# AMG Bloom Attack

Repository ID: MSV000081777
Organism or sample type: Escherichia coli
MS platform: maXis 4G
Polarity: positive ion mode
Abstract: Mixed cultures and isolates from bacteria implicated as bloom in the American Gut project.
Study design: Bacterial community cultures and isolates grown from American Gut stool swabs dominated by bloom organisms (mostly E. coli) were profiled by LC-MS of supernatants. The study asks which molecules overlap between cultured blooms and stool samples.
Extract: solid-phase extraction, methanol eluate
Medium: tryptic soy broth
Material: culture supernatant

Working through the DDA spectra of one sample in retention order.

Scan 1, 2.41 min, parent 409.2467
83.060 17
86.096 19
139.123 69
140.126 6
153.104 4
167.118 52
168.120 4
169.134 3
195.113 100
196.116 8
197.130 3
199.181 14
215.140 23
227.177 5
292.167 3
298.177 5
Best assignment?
Assigned ions: 195.113 C10H15N2O2+, 167.118 C9H15N2O+, 139.123 C8H15N2+. Likely formula C20H32N4O5 ([M+H]+, ion C20H33N4O5+). Class: Carboxylic acids and derivatives. Estimated probability 0.98.
Chance of each structure for C20H32N4O5 [M+H]+: 0.07 CC(C)C(NC(=O)C1CCCN1C(=O)C1CCCN1C(=O)C1CCCN1)C(=O)O (in silico); 0.05 CC(C)C(NC(=O)C1CCCN1C(=O)C1CCCN1)C(=O)N1CCCC1C(=O)O (in silico); 0.88 none of these

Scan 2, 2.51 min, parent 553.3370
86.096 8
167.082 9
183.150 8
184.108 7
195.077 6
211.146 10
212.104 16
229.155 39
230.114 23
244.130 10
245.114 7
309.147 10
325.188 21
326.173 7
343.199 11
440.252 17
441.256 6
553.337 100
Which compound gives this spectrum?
Main product ions: 325.188 C15H25N4O4+, 309.147 C15H21N2O5+, 230.114 C9H16N3O4+, 229.155 C11H21N2O3+, 212.104 C9H14N3O3+, 211.146 C11H19N2O2+. Likely formula C26H44N6O7 ([M+H]+, ion C26H45N6O7+). Estimated probability 0.94.

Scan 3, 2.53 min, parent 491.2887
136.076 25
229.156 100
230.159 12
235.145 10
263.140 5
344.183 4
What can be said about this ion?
Fragment formulas: 263.140 C14H19N2O3+, 235.145 C13H19N2O2+, 229.156 C11H21N2O3+, 136.076 C8H10NO+. Likely formula C25H38N4O6 ([M+H]+, ion C25H39N4O6+). Class: Carboxylic acids and derivatives. Estimated probability 0.98.
Chance of each structure for C25H38N4O6 [M+H]+: 0.46 tyrosyl-l-valyl-l-prolyl-l-leucine, CC(C)CC(NC(=O)C1CCCN1C(=O)C(NC(=O)C(N)Cc1ccc(O)cc1)C(C)C)C(=O)O; 0.09 CCC(C)C(NC(=O)C1CCCN1C(=O)C(NC(=O)C(N)Cc1ccc(O)cc1)C(C)C)C(=O)O (in silico); 0.45 none of these

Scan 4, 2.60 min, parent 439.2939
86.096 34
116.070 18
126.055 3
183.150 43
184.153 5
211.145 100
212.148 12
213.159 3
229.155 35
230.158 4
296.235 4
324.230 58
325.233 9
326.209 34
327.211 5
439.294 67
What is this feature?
Fragments: 324.230 C17H30N3O3+, 211.145 C11H19N2O2+, 183.150 C10H19N2O+. Likely formula C22H38N4O5 ([M+H]+, ion C22H39N4O5+). Class: Polypeptides. Estimated probability 0.98.
Chance of each structure for C22H38N4O5 [M+H]+: 0.07 CC(C)CC(N)C(=O)N1CCCC1C(=O)NC(CC(C)C)C(=O)N1CCCC1C(=O)O (in silico); 0.04 CCC(C)C(N)C(=O)N1CCCC1C(=O)NC(CC(C)C)C(=O)N1CCCC1C(=O)O (in silico); 0.03 CCC(C)C(NC(=O)C1CCCN1C(=O)C(N)CC(C)C)C(=O)N1CCCC1C(=O)O (in silico); 0.86 none of these

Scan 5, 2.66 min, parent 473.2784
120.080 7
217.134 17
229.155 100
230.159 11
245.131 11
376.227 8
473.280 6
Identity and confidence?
Main product ions: 229.155 C11H21N2O3+, 217.134 C13H17N2O+, 120.080 C8H10N+. Likely formula C25H36N4O5 ([M+H]+, ion C25H37N4O5+). Class: Polypeptides. Estimated probability 1.00.
Chance of each structure for C25H36N4O5 [M+H]+: 0.19 CCC(C)C(NC(=O)C1CCCN1C(=O)C(Cc1ccccc1)NC(=O)C1CCCN1)C(=O)O (in silico); 0.03 CC(C)CC(NC(=O)C1CCCN1C(=O)C(Cc1ccccc1)NC(=O)C1CCCN1)C(=O)O (in silico); 0.78 none of these

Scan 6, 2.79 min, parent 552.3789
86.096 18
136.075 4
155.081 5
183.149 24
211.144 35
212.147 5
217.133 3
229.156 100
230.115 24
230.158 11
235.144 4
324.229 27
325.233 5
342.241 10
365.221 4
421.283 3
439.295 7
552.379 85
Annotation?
Fragments: 229.156 C11H21N2O3+, 211.144 C11H19N2O2+. Likely formula C28H49N5O6 ([M+H]+, ion C28H50N5O6+). Estimated probability 0.96.
Chance of each structure for C28H49N5O6 [M+H]+: 0.33 CC(C)CC(N)C(=O)N1CCCC1C(=O)NC(CC(C)C)C(=O)N1CCCC1C(=O)NC(CC(C)C)C(=O)O; 0.10 CCC(C)C(N)C(=O)N1CCCC1C(=O)NC(C(=O)N1CCCC1C(=O)NC(C(=O)O)C(C)CC)C(C)CC (in silico); 0.57 none of these

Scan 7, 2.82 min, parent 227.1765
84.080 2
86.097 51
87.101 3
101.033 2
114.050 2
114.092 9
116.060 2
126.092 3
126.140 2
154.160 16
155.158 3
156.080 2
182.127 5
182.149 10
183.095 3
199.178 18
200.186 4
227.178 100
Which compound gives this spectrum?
Fragment formulas: 154.160 C10H20N+, 86.097 C5H12N+. Likely formula C12H22N2O2 ([M+H]+, ion C12H23N2O2+). Class: Carboxylic acids and derivatives. Estimated probability 0.96.
Chance of each structure for C12H22N2O2 [M+H]+: 0.51 Cyclo(L-leucyl-leucyl), CC(C)CC1NC(=O)C(CC(C)C)NC1=O; 0.04 Cyclo-(Leu-Ile), CCC(C)C1N=C(O)C(CC(C)C)N=C1O; 0.45 none of these

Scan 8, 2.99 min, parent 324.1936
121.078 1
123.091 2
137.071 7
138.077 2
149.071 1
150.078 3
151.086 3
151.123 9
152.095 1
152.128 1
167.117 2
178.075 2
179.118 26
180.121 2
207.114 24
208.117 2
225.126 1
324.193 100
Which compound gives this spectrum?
Fragment formulas: 207.114 C11H15N2O2+, 179.118 C10H15N2O+, 167.117 C9H15N2O+, 151.123 C9H15N2+, 151.086 C8H11N2O+, 137.071 C7H9N2O+. Likely formula C16H25N3O4 ([M+H]+, ion C16H26N3O4+). Class: Carboxylic acids and derivatives. Estimated probability 0.99.

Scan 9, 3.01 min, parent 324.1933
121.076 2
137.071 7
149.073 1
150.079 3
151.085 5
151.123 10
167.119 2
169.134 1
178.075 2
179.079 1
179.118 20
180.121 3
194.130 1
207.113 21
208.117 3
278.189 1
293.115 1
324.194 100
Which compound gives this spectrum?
Fragment formulas: 207.113 C11H15N2O2+, 179.118 C10H15N2O+, 151.123 C9H15N2+. Likely formula C16H25N3O4 ([M+H]+, ion C16H26N3O4+). Class: Carboxylic acids and derivatives. Estimated probability 0.98.

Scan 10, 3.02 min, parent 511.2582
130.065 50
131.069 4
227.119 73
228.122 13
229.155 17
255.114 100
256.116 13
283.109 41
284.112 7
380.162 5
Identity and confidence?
Likely formula C27H34N4O6 ([M+H]+, ion C27H35N4O6+). Estimated probability 0.96.

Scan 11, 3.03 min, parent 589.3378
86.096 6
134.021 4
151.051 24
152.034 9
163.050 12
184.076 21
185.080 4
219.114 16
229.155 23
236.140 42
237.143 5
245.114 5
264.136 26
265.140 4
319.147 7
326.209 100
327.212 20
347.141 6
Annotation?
Main product ions: 236.140 C12H18N3O2+, 151.051 C7H7N2O2+. Likely formula C29H44N6O7 ([M+H]+, ion C29H45N6O7+). Estimated probability 0.94.

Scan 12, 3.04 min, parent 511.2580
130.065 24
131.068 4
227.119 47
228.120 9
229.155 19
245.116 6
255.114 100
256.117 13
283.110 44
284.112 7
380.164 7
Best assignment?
Fragments: 283.110 C16H15N2O3+, 255.114 C15H15N2O2+, 229.155 C11H21N2O3+, 227.119 C14H15N2O+, 130.065 C9H8N+. Likely formula C27H34N4O6 ([M+H]+, ion C27H35N4O6+). Estimated probability 0.96.

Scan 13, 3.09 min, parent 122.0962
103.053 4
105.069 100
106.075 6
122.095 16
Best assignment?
Composition C8H12N+; not identified further. Estimated probability 0.92.

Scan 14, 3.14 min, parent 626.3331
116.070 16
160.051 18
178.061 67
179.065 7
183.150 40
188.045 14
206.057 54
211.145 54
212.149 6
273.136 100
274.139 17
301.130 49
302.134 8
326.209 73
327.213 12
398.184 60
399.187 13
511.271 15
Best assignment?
Fragment formulas: 398.184 C20H24N5O4+, 206.057 C9H8N3O3+, 178.061 C8H8N3O2+. Likely formula C31H43N7O7 ([M+H]+, ion C31H44N7O7+). Class: Carboxylic acids and derivatives. Estimated probability 0.96.

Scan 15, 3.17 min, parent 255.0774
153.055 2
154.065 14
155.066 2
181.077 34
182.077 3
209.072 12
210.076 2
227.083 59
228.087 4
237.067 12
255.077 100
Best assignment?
Main product ions: 227.083 C13H11N2O2+, 181.077 C12H9N2+. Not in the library, but it fragments like 11-Hydroxycanthin-6-one (O=c1cccc2c1c1cc[nH]c3ccc(=O)n2c31) offset by +18.0106 = +H2O. Ion formula C14H11N2O3+. Treat the relationship as a lead only.

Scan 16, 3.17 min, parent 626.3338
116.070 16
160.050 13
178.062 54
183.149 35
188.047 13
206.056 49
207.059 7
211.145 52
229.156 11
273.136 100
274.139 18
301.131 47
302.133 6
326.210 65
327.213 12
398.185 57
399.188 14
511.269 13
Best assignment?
Main product ions: 398.185 C20H24N5O4+, 178.062 C8H8N3O2+. Likely formula C31H43N7O7 ([M+H]+, ion C31H44N7O7+). Class: Carboxylic acids and derivatives. Estimated probability 0.96.

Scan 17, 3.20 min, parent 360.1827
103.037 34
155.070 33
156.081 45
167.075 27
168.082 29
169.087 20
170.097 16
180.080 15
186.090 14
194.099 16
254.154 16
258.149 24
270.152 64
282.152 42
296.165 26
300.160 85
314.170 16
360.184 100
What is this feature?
Assigned ions: 300.160 C18H22NO3+, 270.152 C17H20NO2+. Likely formula C20H25NO5 ([M+H]+, ion C20H26NO5+). Estimated probability 0.95.

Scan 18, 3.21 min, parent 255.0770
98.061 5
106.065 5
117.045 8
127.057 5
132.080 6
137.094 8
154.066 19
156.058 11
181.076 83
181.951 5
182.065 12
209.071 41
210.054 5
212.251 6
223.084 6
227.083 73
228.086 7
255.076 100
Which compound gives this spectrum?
Peaks explained: 227.083 C13H11N2O2+, 209.071 C13H9N2O+, 181.076 C12H9N2+, 154.066 C11H8N+. Composition C14H11N2O3+; not identified further. Estimated probability 1.00.

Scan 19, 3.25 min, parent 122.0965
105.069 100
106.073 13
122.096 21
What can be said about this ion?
Composition C8H12N+; not identified further. Class: Benzene and substituted derivatives. Estimated probability 1.00.

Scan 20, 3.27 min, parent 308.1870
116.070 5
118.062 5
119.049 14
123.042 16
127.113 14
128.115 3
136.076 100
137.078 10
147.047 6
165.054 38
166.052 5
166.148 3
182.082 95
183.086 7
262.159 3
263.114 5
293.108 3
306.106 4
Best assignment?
Assigned ions: 182.082 C9H12NO3+, 165.054 C9H9O3+, 136.076 C8H10NO+. Level 3: C17H25NO4 | [M+H]+ | Tyr-C8:0 or isomer | Oc1ccc(CC(NC(=O)CCCCCCC)C(=O)O)cc1. (Carboxylic acids and derivatives)

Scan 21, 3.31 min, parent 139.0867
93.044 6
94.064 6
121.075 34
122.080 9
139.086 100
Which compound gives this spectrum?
Main product ions: 121.075 C7H9N2+, 94.064 C6H8N+, 93.044 C5H5N2+. Likely formula C7H10N2O ([M+H]+, ion C7H11N2O+). Estimated probability 0.92.
Chance of each structure for C7H10N2O [M+H]+: 0.15 2-(2-amino-3-pyridinyl)ethanol, Nc1ncccc1CCO; 0.07 N-(4-methyl-3-methylidene-4H-pyridin-2-yl)hydroxylamine, C=C1C(NO)=NC=CC1C; 0.78 none of these

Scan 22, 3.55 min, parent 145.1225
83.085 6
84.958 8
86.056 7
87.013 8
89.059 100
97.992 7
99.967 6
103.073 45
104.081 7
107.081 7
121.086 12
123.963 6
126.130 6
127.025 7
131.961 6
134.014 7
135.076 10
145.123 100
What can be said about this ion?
Likely formula C8H16O2 ([M+H]+, ion C8H17O2+). Estimated probability 0.92.
Chance of each structure for C8H16O2 [M+H]+: 0.38 octanoate, CCCCCCCC(=O)O; 0.09 Methyl heptanoate, CCCCCCC(=O)OC; 0.53 none of these

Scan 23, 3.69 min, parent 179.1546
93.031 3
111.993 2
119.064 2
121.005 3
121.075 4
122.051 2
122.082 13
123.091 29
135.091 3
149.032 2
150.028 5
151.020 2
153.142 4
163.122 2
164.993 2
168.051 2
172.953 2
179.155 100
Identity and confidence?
Likely formula C11H18N2 ([M+H]+, ion C11H19N2+). Estimated probability 0.98.
Chance of each structure for C11H18N2 [M+H]+: 0.17 Cc1cnc(C)c(CCC(C)C)n1; 0.07 2,3-dimethyl-5-(2-methylbutyl)pyrazine, CCC(C)Cc1cnc(C)c(C)n1; 0.05 5-Isopentyl-2,3-dimethylpyrazine, Cc1ncc(CCC(C)C)nc1C; 0.71 none of these

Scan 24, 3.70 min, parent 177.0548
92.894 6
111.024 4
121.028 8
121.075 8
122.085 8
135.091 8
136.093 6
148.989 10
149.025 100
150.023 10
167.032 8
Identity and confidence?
Main product ions: 149.025 C8H5O3+, 121.028 C7H5O2+. Composition C10H9O3+; not identified further. Estimated probability 1.00.
Chance of each structure for C10H10O4 [M+H-H2O]+: 0.35 Monoethyl phthalate, CCOC(=O)c1ccccc1C(=O)O; 0.65 none of these

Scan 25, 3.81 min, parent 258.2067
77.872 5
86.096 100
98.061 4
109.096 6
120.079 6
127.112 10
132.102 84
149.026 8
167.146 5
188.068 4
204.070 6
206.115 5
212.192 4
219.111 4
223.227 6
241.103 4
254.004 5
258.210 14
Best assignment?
Peaks explained: 132.102 C6H14NO2+, 127.112 C8H15O+, 86.096 C5H12N+. Likely formula C14H27NO3 ([M+H]+, ion C14H28NO3+). Class: Carboxylic acids and derivatives. Estimated probability 0.95.
Chance of each structure for C14H27NO3 [M+H]+: 0.14 Leu-C8:0, CCCCCCCC(=O)NC(CC(C)C)C(=O)O; 0.06 3-methyl-2-(octanoylamino)pentanoic acid, CCCCCCCC(=O)NC(C(=O)O)C(C)CC (in silico); 0.80 none of these

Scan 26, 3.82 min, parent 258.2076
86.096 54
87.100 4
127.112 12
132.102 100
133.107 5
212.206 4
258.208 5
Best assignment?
Assigned ions: 132.102 C6H14NO2+, 127.112 C8H15O+, 86.096 C5H12N+. Likely formula C14H27NO3 ([M+H]+, ion C14H28NO3+). Class: Carboxylic acids and derivatives. Estimated probability 1.00.
Chance of each structure for C14H27NO3 [M+H]+: 0.14 Leu-C8:0, CCCCCCCC(=O)NC(CC(C)C)C(=O)O; 0.06 3-methyl-2-(octanoylamino)pentanoic acid, CCCCCCCC(=O)NC(C(=O)O)C(C)CC (in silico); 0.80 none of these

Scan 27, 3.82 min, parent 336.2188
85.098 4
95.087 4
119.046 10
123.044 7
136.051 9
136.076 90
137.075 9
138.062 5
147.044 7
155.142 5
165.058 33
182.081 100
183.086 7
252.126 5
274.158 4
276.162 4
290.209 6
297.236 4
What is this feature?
Diagnostic: 136.076 tyrosine immonium. C19H29NO4, [M+H]+: C10:0 N-Acyl Tyrosine or an isomer (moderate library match). CCCCCCCCCC(=O)NC(Cc1ccc(O)cc1)C(=O)O. Belongs to Carboxylic acids and derivatives.

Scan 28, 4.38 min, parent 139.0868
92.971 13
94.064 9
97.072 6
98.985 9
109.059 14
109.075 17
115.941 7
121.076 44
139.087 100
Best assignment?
Assigned ions: 121.076 C7H9N2+, 109.075 C6H9N2+, 94.064 C6H8N+. Likely formula C7H10N2O ([M+H]+, ion C7H11N2O+). Estimated probability 0.94.
Chance of each structure for C7H10N2O [M+H]+: 0.20 3-(2-methyl-1H-imidazol-5-yl)prop-2-en-1-ol, Cc1ncc(C=CCO)[nH]1; 0.11 (3,4-diaminophenyl)methanol, Nc1ccc(CO)cc1N; 0.09 (4-amino-5-methyl-3-pyridinyl)methanol, Cc1cncc(CO)c1N; 0.60 none of these

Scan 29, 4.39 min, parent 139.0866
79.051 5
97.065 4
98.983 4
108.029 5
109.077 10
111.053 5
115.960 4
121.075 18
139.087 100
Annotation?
Assigned ions: 121.075 C7H9N2+, 109.077 C6H9N2+, 97.065 C6H9O+. Likely formula C7H10N2O ([M+H]+, ion C7H11N2O+). Estimated probability 0.92.
Chance of each structure for C7H10N2O [M+H]+: 0.14 (N-aminoanilino)methanol, NN(CO)c1ccccc1; 0.07 1-hydroxy-3,4-dimethylpyridin-2-imine, Cc1ccn(O)c(=N)c1C; 0.07 3-(2-methyl-1H-imidazol-5-yl)prop-2-en-1-ol, Cc1ncc(C=CCO)[nH]1; 0.72 none of these
